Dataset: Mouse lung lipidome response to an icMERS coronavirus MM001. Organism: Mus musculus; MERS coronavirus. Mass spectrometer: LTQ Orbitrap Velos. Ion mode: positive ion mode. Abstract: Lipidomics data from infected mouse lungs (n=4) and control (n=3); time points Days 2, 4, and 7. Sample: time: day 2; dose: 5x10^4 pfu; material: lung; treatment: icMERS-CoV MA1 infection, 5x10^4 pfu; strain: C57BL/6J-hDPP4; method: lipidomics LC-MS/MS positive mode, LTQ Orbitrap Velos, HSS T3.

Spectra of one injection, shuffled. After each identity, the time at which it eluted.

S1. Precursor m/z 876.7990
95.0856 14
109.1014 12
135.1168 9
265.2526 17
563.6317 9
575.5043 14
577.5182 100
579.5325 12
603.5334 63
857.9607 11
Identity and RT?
Level 3: TG 52:2 | C55H102O6 | [M+NH4]+. tR 74.58 min.
Annotated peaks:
  603.5334: C39H71O4+
  579.5325: C37H71O4+
  577.5182: C37H69O4+
  575.5043: C37H67O4+
  265.2526: C18H33O+
  135.1168: C10H15+
  109.1014: C8H13+
  95.0856: C7H11+

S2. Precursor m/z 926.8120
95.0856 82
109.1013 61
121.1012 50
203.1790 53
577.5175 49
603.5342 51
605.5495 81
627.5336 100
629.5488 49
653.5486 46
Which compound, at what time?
Level 3: TG 56:5 | C59H104O6 | [M+NH4]+. tR 73.59 min.
Annotated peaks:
  653.5486: C43H73O4+
  629.5488: C41H73O4+
  627.5336: C41H71O4+
  605.5495: C39H73O4+
  603.5342: C39H71O4+
  577.5175: C37H69O4+
  203.1790: C15H23+
  121.1012: C9H13+
  109.1013: C8H13+
  95.0856: C7H11+

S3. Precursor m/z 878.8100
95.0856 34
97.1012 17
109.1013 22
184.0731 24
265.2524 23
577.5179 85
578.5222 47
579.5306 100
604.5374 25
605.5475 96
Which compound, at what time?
C55H108NO6+; most likely C55H104O6 as [M+NH4]+. No structure assigned. Likely class: Glycerolipids. Estimated probability 0.99. tR 78.10 min.
Annotated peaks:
  605.5475: C39H73O4+
  579.5306: C37H71O4+
  577.5179: C37H69O4+
  265.2524: C18H33O+
  109.1013: C8H13+
  97.1012: C7H13+
  95.0856: C7H11+

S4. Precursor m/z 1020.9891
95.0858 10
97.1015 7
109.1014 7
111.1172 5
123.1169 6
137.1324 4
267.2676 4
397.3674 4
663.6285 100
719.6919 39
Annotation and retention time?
Level 3: TG 62:0 | C65H126O6 | [M+NH4]+. tR 75.43 min.
Annotated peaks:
  719.6919: C47H91O4+
  663.6285: C43H83O4+
  267.2676: C18H35O+
  137.1324: C10H17+
  123.1169: C9H15+
  111.1172: C8H15+
  109.1014: C8H13+
  97.1015: C7H13+
  95.0858: C7H11+

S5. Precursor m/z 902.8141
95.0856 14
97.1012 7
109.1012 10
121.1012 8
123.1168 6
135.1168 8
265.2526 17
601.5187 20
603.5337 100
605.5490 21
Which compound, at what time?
Lipid: TG 54:3 (C57H104O6, [M+NH4]+). tR 73.14 min.
Annotated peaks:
  605.5490: C39H73O4+
  603.5337: C39H71O4+
  601.5187: C39H69O4+
  265.2526: C18H33O+
  135.1168: C10H15+
  123.1168: C9H15+
  121.1012: C9H13+
  109.1012: C8H13+
  97.1012: C7H13+
  95.0856: C7H11+

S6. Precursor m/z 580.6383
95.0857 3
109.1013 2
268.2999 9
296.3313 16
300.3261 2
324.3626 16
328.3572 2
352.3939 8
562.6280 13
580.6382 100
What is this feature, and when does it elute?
C39H82NO+; most likely C39H81NO as [M+H]+. No structure assigned. Estimated probability 0.89. tR 75.82 min.
Annotated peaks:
  580.6382: C39H82NO+ (precursor)
  562.6280: C39H80N+
  352.3939: C24H50N+
  328.3572: C21H46NO+
  324.3626: C22H46N+
  300.3261: C19H42NO+
  296.3313: C20H42N+
  268.2999: C18H38N+
  109.1013: C8H13+
  95.0857: C7H11+

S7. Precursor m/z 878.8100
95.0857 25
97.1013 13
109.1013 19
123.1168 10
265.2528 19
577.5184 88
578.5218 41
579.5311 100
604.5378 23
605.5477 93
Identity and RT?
C55H108NO6+; most likely C55H104O6 as [M+NH4]+. No structure assigned. Likely class: Glycerolipids. Estimated probability 0.95. tR 73.73 min.
Annotated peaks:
  605.5477: C39H73O4+
  579.5311: C37H71O4+
  577.5184: C37H69O4+
  265.2528: C18H33O+
  123.1168: C9H15+
  109.1013: C8H13+
  97.1013: C7H13+
  95.0857: C7H11+

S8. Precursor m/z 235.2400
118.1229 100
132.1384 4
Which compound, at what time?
Ion formula C12H31N2O2+; adduct and structure open. Estimated probability 0.97. tR 76.75 min.
Annotated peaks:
  132.1384: C7H18NO+
  118.1229: C6H16NO+

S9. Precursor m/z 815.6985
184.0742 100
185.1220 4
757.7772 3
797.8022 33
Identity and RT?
Fragments are those of a sphingomyelin. Mass fits SM 42:1;O2, C47H95N2O6P, as [M+H]+. Only the total of carbons and double bonds is known. tR 80.20 min.
Annotated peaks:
  184.0742: C5H15NO4P+

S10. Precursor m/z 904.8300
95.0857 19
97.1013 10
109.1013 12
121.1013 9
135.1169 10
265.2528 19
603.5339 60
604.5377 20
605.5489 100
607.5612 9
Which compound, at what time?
Lipid: TG 54:2 (C57H106O6, [M+NH4]+). tR 73.81 min.
Annotated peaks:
  605.5489: C39H73O4+
  603.5339: C39H71O4+
  265.2528: C18H33O+
  135.1169: C10H15+
  121.1013: C9H13+
  109.1013: C8H13+
  97.1013: C7H13+
  95.0857: C7H11+

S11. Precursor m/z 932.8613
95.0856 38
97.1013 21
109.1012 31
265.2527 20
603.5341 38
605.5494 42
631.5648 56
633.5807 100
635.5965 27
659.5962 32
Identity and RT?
Lipid: TG 56:2 (C59H110O6, [M+NH4]+). tR 73.09 min.
Annotated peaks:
  659.5962: C43H79O4+
  635.5965: C41H79O4+
  633.5807: C41H77O4+
  631.5648: C41H75O4+
  605.5494: C39H73O4+
  603.5341: C39H71O4+
  265.2527: C18H33O+
  109.1012: C8H13+
  97.1013: C7H13+
  95.0856: C7H11+

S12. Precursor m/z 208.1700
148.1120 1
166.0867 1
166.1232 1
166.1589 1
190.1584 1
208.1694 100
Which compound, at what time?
Formula C13H21NO ([M+H]+), rings plus double bonds: 4. No structure assigned. tR 79.07 min.
Annotated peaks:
  208.1694: C13H22NO+ (precursor)
  190.1584: C13H20N+
  166.1589: C11H20N+
  166.1232: C10H16NO+
  148.1120: C10H14N+

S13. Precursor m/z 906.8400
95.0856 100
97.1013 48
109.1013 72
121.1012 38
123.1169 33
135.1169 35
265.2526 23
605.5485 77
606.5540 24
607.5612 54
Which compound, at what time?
C57H112NO6+; most likely C57H108O6 as [M+NH4]+. No structure assigned. Likely class: Glycerolipids. Estimated probability 0.93. tR 73.58 min.
Annotated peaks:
  605.5485: C39H73O4+
  265.2526: C18H33O+
  135.1169: C10H15+
  123.1169: C9H15+
  121.1012: C9H13+
  109.1013: C8H13+
  97.1013: C7H13+
  95.0856: C7H11+
